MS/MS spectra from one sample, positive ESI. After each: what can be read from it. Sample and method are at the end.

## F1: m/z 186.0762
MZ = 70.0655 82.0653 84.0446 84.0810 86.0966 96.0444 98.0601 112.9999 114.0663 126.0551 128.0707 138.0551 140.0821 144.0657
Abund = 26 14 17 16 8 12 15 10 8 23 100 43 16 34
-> Ion formula C8H12NO4+; adduct and structure open. Possibly formed in the source. Retention time: 0.3 min.
Peak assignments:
144.0657 C6H10NO3+ (C2H2O lost)
138.0551 C7H8NO2+ (CH4O2 lost)
128.0707 C6H10NO2+ (C2H2O2 lost)
126.0551 C6H8NO2+ (C2H4O2 lost)
98.0601 C5H8NO+ (C3H4O3 lost)
96.0444 C5H6NO+ (C3H6O3 lost)
86.0966 C5H12N+ (C3O4 lost)
84.0810 C5H10N+ (C3H2O4 lost)
84.0446 C4H6NO+ (C4H6O3 lost)
82.0653 C5H8N+ (C3H4O4 lost)
70.0655 C4H8N+ (C4H4O4 lost)

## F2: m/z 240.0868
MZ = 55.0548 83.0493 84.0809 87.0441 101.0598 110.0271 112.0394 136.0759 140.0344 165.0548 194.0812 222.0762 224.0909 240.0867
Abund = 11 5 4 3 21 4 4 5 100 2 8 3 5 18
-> Ion C11H14NO5+, likely [M+H]+ of C11H13NO5; structure open. Likely class: Pyridines and derivatives. Retention time: 0.4 min.
Peak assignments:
240.0867 C11H14NO5+ precursor
194.0812 C10H12NO3+ (CH2O2 lost)
140.0344 C6H6NO3+ (C5H8O2 lost)
136.0759 C8H10NO+ (C3H4O4 lost)
112.0394 C5H6NO2+ (C6H8O3 lost)
101.0598 C5H9O2+ (C6H5NO3 lost)
83.0493 C5H7O+ (C6H7NO4 lost)
55.0548 C4H7+ (C7H7NO5 lost)

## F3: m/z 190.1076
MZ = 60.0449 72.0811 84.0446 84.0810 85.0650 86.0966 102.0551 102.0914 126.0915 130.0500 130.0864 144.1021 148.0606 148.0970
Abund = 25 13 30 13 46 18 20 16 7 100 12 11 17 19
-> Ion formula C8H16NO4+; adduct and structure open. Retention time: 0.4 min.
Peak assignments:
148.0970 C6H14NO3+ (C2H2O lost)
148.0606 C5H10NO4+ (C3H6 lost)
144.1021 C7H14NO2+ (CH2O2 lost)
130.0864 C6H12NO2+ (C2H4O2 lost)
130.0500 C5H8NO3+ (C3H8O lost)
126.0915 C7H12NO+ (CH2O2 + H2O lost)
102.0914 C5H12NO+ (C3H4O3 lost)
102.0551 C4H8NO2+ (C4H8O2 lost)
86.0966 C5H12N+ (C3H4O4 lost)
85.0650 C5H9O+ (C3H7NO3 lost)
84.0810 C5H10N+ (C3H6O4 lost)
84.0446 C4H6NO+ (C4H10O3 lost)
72.0811 C4H10N+ (C4H6O4 lost)
60.0449 C2H6NO+ (C6H10O3 lost)
